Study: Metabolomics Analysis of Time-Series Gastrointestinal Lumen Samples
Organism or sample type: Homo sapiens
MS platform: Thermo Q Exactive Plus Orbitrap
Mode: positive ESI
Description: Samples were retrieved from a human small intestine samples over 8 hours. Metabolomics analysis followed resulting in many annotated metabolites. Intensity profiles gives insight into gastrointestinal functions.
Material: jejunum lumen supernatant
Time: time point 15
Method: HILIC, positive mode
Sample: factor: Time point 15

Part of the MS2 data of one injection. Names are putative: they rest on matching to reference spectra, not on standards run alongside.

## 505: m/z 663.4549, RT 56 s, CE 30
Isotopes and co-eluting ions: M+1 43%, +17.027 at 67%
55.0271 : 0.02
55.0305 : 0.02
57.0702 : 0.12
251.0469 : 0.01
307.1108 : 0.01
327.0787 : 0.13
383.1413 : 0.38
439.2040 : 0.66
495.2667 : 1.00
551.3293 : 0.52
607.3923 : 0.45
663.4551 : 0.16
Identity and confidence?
Assigned ions: 607.3923 C38H56O4P+, 551.3293 C34H48O4P+, 495.2667 C30H40O4P+, 439.2040 C26H32O4P+. Ion formula C42H64O4P+; adduct and structure open. Class: Organic phosphoric acids and derivatives. (p = 0.99)

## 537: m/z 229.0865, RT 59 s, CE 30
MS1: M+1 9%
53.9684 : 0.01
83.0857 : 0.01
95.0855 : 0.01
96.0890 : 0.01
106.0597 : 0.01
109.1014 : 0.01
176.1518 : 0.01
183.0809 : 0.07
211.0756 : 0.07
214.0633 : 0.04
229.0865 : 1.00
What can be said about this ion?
Fragment formulas: 211.0756 C14H11O2+, 183.0809 C13H11O+. C14H13O3+; most likely C14H12O3 as [M+H]+. No structure assigned. (p = 0.91)

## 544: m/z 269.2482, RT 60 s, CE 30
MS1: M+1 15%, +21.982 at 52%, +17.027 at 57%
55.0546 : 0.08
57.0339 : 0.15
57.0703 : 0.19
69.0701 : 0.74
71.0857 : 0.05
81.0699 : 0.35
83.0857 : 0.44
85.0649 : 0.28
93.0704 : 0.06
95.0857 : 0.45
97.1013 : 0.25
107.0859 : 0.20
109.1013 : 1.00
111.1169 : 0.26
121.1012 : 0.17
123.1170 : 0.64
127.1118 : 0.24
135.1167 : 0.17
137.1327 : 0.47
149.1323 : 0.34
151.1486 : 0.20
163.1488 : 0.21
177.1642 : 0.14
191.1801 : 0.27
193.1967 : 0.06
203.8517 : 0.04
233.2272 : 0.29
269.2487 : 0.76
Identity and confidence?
C17H33O2+; most likely C17H32O2 as [M+H]+. No structure assigned. (p = 0.86).
Ranked candidates for C17H32O2 [M+H]+: CC(O)CC1C(C)(O)CCC2C(C)(C)CCCC21C: 0.16 | none of these: 0.84

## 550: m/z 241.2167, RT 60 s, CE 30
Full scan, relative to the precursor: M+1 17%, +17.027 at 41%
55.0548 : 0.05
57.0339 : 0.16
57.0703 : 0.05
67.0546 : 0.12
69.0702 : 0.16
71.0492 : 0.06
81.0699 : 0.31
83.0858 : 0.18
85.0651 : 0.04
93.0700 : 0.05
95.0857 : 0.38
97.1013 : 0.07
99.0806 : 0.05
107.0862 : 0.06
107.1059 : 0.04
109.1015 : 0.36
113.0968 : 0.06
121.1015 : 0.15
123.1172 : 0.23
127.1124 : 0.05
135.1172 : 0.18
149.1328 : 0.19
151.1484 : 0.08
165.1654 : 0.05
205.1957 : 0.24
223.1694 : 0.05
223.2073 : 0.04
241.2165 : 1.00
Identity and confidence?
Ion formula C15H29O2+; adduct and structure open. (p = 0.99)

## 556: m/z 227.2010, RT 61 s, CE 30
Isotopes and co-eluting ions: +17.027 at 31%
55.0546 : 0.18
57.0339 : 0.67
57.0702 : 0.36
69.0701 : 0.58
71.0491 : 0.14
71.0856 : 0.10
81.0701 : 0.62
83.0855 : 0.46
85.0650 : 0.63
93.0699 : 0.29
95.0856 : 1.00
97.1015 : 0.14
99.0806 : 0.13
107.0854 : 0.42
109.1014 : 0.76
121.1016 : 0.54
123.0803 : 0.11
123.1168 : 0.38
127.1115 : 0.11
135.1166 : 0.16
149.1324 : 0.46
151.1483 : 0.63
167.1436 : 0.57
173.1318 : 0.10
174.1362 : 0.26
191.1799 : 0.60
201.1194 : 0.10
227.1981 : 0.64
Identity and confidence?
Fragments: 191.1799 C14H23+, 109.1014 C8H13+, 95.0856 C7H11+, 85.0650 C5H9O+, 81.0701 C6H9+, 57.0339 C3H5O+. [M+H]+ of C14H26O2. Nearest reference: FA 14:1; the fit is partial. Class: fatty acid.

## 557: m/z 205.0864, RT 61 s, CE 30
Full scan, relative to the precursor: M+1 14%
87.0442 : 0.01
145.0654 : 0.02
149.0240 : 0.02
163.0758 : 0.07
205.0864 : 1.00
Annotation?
Ion formula C12H13O3+; adduct and structure open. (p = 0.99).
Ranked candidates for C12H12O3 [M+H]+: 1-(3,5-diacetylphenyl)ethanone, CC(=O)c1cc(C(C)=O)cc(C(C)=O)c1: 0.12 | CC1(C)CC(=O)c2cc(C=O)ccc2O1: 0.05 | 6-acetyl-2-methyl-2,3-dihydrochromen-4-one, CC(=O)c1ccc2c(c1)C(=O)CC(C)O2: 0.05 | none of these: 0.78

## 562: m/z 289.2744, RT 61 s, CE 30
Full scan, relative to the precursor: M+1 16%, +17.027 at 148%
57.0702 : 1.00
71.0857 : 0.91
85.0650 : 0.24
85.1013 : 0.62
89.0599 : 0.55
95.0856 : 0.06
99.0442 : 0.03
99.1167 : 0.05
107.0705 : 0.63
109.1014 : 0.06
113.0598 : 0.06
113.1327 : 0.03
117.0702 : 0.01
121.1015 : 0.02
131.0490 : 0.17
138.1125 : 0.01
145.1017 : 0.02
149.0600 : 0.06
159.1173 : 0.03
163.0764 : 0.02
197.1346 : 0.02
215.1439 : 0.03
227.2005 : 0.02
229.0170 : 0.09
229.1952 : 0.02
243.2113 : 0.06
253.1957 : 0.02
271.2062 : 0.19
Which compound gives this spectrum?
Fragments: 107.0705 C4H11O3+, 71.0857 C5H11+, 57.0702 C4H9+. C17H37O3+; most likely C17H36O3 as [M+H]+. No structure assigned. Class: Organooxygen compounds. (p = 0.96).
Ranked candidates for C17H36O3 [M+H]+: 2-(2-tridecoxyethoxy)ethanol, CCCCCCCCCCCCCOCCOCCO: 0.27 | none of these: 0.73

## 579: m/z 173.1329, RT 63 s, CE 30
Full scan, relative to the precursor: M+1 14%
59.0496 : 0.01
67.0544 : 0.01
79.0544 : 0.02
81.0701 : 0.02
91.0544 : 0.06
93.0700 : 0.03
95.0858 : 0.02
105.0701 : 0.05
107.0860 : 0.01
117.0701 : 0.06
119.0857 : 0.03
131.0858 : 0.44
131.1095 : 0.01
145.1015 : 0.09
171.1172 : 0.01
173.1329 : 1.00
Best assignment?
Main product ions: 145.1015 C11H13+, 131.0858 C10H11+, 117.0701 C9H9+. Ion formula C13H17+; adduct and structure open. (p = 0.99)

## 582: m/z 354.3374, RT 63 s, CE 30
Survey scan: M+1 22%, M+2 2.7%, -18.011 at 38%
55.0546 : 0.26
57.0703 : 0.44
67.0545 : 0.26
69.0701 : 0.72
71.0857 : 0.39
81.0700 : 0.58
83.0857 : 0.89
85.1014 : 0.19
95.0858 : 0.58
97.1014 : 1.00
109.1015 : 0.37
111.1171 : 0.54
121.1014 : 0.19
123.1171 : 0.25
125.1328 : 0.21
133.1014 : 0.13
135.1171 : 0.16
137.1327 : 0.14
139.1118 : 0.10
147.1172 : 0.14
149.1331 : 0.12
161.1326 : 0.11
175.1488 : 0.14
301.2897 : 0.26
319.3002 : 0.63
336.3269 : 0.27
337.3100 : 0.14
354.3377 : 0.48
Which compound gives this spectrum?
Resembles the [M+H]+ spectrum of FA 22:1 amide (m/z 338.3417); the precursor differs by +O. 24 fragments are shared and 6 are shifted. Ion C22H44NO2+, neutral C22H43NO2. Likely change: an extra oxygen (hydroxylated or oxidized form). The link is tentative.

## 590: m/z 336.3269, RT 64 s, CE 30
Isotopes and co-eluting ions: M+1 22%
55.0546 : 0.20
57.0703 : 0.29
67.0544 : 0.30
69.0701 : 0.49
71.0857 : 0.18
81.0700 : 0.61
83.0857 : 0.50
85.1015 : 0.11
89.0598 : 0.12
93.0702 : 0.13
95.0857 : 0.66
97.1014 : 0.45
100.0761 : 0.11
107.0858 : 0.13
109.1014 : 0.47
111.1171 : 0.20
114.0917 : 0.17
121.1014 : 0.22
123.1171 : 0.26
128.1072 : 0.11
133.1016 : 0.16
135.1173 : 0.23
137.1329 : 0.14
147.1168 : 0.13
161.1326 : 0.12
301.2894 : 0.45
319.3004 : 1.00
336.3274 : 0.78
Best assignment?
Assigned ions: 319.3004 C22H39O+, 95.0857 C7H11+, 83.0857 C6H11+, 81.0700 C6H9+. Ion formula C22H42NO+; adduct and structure open. (p = 0.99)

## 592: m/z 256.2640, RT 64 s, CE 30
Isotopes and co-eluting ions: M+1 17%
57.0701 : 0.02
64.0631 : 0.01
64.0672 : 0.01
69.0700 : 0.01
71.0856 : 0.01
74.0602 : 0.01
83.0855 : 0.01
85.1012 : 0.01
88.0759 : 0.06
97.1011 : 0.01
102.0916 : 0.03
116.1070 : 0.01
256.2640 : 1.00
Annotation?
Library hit: Palmitamide; C16H33NO; [M+H]+; CCCCCCCCCCCCCCCC(N)=O. Shorthand FA 16:0 amide. Branching and double-bond position are not determined by this spectrum. Compound class: Lipids and lipid-like molecules > Fatty Acyls.

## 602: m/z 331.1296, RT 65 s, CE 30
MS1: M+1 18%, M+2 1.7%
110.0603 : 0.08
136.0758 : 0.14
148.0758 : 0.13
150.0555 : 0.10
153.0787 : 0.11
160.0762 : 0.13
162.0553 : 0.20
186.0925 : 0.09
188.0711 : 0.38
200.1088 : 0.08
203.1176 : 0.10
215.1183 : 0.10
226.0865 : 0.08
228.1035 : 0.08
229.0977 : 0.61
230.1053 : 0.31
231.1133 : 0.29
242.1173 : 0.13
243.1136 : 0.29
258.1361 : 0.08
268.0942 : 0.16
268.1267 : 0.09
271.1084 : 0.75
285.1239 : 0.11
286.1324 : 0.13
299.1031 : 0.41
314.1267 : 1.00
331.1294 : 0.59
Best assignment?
Assigned ions: 299.1031 C16H15N2O4+, 271.1084 C15H15N2O3+, 229.0977 C13H13N2O2+. C17H19N2O5+; most likely C17H18N2O5 as [M+H]+. No structure assigned. (p = 0.71)

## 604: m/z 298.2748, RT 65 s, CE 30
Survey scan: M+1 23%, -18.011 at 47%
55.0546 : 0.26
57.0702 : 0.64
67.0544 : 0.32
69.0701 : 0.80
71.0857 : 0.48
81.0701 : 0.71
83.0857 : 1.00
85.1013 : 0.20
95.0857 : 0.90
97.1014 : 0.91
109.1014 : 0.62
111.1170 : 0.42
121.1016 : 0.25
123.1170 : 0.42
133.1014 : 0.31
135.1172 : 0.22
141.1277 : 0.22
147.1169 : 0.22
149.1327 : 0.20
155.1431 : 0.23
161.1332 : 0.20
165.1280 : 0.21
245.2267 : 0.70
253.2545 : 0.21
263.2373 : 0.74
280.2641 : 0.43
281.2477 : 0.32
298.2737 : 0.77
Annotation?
Fragment formulas: 263.2373 C18H31O+, 97.1014 C7H13+, 95.0857 C7H11+, 83.0857 C6H11+, 81.0701 C6H9+, 69.0701 C5H9+. Ion formula C18H36NO2+; adduct and structure open. (p = 1.00)

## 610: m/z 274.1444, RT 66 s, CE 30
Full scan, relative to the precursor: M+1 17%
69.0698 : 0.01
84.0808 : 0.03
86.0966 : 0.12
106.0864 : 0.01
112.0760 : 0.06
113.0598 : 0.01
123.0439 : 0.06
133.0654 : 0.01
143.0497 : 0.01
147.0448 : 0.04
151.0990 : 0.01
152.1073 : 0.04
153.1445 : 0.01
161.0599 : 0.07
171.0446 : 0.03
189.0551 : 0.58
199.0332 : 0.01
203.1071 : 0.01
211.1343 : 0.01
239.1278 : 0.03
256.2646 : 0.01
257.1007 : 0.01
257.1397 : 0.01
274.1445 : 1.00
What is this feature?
Peaks explained: 189.0551 C11H9O3+, 161.0599 C10H9O2+, 123.0439 C7H7O2+, 86.0966 C5H12N+. Ion formula C16H20NO3+; adduct and structure open. (p = 1.00)

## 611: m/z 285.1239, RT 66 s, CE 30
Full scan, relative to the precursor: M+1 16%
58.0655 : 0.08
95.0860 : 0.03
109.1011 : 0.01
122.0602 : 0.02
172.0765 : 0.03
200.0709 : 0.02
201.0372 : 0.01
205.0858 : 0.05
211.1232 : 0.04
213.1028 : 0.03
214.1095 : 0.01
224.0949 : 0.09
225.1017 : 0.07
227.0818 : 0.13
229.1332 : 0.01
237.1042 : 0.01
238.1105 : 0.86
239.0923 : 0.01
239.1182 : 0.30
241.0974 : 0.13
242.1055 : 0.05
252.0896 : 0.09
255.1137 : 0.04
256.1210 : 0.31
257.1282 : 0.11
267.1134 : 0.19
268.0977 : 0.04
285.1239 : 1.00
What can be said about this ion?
C16H17N2O3+; most likely C16H16N2O3 as [M+H]+. No structure assigned. (p = 0.91)

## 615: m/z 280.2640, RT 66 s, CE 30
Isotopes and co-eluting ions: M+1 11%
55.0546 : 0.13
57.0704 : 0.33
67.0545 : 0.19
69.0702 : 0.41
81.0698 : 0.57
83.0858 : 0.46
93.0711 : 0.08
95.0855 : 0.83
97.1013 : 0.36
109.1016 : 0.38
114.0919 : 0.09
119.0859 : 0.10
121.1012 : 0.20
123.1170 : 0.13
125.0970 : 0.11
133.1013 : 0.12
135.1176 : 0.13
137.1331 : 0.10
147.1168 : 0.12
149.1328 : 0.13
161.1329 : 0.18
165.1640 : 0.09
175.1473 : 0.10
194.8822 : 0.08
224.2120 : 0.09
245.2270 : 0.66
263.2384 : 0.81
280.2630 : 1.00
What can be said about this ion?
Ion formula C18H34NO+; adduct and structure open. Class: Fatty Acyls. (p = 1.00) May be an in-source fragment of 604.

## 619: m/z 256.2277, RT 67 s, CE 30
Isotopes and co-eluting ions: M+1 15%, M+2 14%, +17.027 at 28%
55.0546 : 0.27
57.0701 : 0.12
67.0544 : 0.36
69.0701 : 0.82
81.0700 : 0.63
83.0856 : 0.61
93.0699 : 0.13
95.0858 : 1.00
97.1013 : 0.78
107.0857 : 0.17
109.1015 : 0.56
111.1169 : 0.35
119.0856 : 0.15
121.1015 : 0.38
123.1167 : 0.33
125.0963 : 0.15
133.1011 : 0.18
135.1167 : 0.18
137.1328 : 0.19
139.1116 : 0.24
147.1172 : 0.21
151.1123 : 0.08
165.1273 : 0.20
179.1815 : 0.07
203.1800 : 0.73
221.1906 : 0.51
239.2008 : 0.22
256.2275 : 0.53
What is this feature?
Fragment formulas: 95.0858 C7H11+, 69.0701 C5H9+. Ion formula C15H30NO2+; adduct and structure open. (p = 1.00)

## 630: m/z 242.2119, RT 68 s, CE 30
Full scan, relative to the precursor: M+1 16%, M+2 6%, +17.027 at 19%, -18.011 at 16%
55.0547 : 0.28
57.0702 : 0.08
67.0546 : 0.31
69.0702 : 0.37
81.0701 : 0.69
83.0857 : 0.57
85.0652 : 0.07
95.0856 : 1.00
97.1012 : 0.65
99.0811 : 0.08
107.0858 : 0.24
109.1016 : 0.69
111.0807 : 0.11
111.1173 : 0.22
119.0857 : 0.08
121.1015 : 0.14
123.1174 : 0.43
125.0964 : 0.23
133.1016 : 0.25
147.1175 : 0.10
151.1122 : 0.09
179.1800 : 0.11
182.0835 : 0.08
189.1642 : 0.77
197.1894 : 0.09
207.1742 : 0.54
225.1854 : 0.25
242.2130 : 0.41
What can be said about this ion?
Ion formula C14H28NO2+; adduct and structure open. (p = 1.00)

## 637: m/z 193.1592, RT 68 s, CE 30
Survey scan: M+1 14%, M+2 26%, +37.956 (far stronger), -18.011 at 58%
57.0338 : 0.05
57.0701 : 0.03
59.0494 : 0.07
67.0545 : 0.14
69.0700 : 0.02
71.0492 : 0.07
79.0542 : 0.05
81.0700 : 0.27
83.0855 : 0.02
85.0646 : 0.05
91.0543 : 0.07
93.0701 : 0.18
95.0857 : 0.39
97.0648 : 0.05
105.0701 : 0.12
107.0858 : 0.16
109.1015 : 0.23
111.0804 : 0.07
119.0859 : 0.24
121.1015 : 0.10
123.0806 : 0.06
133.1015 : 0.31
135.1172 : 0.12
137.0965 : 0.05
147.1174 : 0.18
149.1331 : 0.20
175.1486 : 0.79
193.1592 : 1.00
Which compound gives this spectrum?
Ion formula C13H21O+; adduct and structure open. Possibly formed in the source. (p = 1.00)

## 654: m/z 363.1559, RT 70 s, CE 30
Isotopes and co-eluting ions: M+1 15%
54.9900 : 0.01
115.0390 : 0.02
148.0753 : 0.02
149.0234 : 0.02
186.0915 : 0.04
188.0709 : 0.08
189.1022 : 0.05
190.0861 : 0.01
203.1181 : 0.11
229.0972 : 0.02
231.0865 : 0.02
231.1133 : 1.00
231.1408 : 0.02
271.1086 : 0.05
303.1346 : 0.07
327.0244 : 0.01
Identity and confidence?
Main product ions: 303.1346 C16H19N2O4+, 271.1086 C15H15N2O3+, 231.1133 C13H15N2O2+, 203.1181 C12H15N2O+, 189.1022 C11H13N2O+, 188.0709 C11H10NO2+. C18H23N2O6+; most likely C18H22N2O6 as [M+H]+. No structure assigned. (p = 0.84)

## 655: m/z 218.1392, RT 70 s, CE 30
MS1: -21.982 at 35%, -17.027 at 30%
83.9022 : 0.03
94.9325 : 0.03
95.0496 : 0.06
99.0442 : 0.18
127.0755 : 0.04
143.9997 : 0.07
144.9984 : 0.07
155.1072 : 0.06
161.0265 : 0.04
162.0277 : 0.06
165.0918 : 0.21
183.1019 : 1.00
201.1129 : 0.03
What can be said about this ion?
Ion formula C10H20NO4+; adduct and structure open. (p = 1.00)

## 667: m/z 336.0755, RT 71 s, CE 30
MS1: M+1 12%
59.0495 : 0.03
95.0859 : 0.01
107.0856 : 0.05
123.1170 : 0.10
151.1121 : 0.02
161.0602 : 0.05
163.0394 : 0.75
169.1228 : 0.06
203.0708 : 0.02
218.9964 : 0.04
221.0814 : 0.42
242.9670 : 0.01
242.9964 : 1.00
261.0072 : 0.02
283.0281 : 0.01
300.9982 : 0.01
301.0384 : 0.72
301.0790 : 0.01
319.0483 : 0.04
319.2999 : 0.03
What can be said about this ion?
C12H18NO8S+; most likely C12H14O8S as [M+NH4]+. No structure assigned. (p = 0.97)
